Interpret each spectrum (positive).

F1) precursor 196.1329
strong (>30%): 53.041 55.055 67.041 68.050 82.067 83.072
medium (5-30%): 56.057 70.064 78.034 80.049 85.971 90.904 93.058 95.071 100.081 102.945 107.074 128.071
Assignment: Composition C11H18NO2+; not identified further. Retention 28 s.
Peak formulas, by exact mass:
  55.055: C4H7+ (C7H11NO2 lost)
  68.050: C4H6N+ (C7H12O2 lost)
  70.064: C4H8N+ (C7H10O2 lost)
  78.034: C5H4N+ (C6H14O2 lost)
  80.049: C5H6N+ (C6H12O2 lost)
  82.067: C5H8N+ (C6H10O2 lost)
  128.071: C6H10NO2+ (C5H8 lost)

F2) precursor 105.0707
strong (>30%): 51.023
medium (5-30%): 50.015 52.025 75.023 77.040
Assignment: Composition C8H9+; not identified further. Retention 36 s.
Peak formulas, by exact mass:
  51.023: C4H3+ (C4H6 lost)
  77.040: C6H5+ (C2H4 lost)

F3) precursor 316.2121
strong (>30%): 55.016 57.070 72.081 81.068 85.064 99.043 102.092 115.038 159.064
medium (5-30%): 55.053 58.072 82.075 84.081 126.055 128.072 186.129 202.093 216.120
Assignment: Ion C16H30NO5+, likely [M+H]+ of C16H29NO5; structure open. Retention 48 s.
Structure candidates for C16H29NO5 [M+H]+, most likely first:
  0.49 COC(=O)CCC(=O)OCCN1C(C)(C)CC(O)CC1(C)C
  0.15 C=C(CC(=O)OC)OOCCN1C(C)(C)CC(O)CC1(C)C
  0.06 COC(=O)CCC(=O)OCCN1C(C)(C)CCC(O)C1(C)C
  0.30 none of these
Peak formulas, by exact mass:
  55.016: C3H3O+
  55.053: C4H7+
  57.070: C4H9+
  72.081: C4H10N+
  84.081: C5H10N+
  85.064: C5H9O+
  99.043: C5H7O2+
  102.092: C5H12NO+
  115.038: C5H7O3+
  126.055: C6H8NO2+ (C10H22O3 lost)
  128.072: C6H10NO2+ (C10H20O3 lost)
  159.064: C7H11O4+ (C9H19NO lost)

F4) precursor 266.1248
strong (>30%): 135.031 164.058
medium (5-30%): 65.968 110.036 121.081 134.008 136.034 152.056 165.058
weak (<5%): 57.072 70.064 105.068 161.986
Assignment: Ion C11H16N5O3+, likely [M+H]+ of C11H15N5O3; structure open. Likely class: Imidazopyrimidines. Retention 66 s.
Peak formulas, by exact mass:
  70.064: C4H8N+ (C7H8N4O3 lost)
  110.036: C4H4N3O+ (C7H12N2O2 lost)
  135.031: C5H3N4O+ (C6H13NO2 lost)
  152.056: C5H6N5O+ (C6H10O2 lost)

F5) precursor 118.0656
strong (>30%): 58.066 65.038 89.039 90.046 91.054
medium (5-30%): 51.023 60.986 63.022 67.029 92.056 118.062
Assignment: Composition C8H8N+; not identified further. Likely class: Indoles and derivatives. Retention 92 s.
Peak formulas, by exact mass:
  51.023: C4H3+ (C4H5N lost)
  63.022: C5H3+ (C3H5N lost)
  65.038: C5H5+ (C3H3N lost)
  89.039: C7H5+ (CH3N lost)
  91.054: C7H7+ (HCN lost)

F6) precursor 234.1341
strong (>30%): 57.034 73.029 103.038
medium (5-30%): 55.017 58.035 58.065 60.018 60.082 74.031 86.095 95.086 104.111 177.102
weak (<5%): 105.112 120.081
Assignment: Composition C10H20NO5+; not identified further. Retention 363 s.
Structure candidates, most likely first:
  0.09 C[N+](C)(C)CCOC(=O)C(O)CCC(=O)O as [M]+ (in silico)
  0.06 Hydroxypropionylcarnitine, C[N+](C)(C)CC(CC(=O)[O-])OC(=O)CCO as [M+H]+
  0.85 none of these
Peak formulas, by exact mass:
  55.017: C3H3O+ (C7H17NO4 lost)
  57.034: C3H5O+ (C7H15NO4 lost)
  58.065: C3H8N+ (C7H12O5 lost)
  60.082: C3H10N+ (C7H10O5 lost)
  73.029: C3H5O2+ (C7H15NO3 lost)
  95.086: C7H11+ (C3H9NO5 lost)
  103.038: C4H7O3+ (C6H13NO2 lost)
  120.081: C8H10N+ (C2H10O5 lost)

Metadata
Study organism: Marine sponges, algae and tunicates
Study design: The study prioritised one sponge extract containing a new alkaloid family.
Run details: extract: n-BuOH partition of EtOH extract; material: marine sponge n-BuOH extract; method: UPLC-QTOF MS/MS, Agilent 6545
Project: Marine Specimens Lab
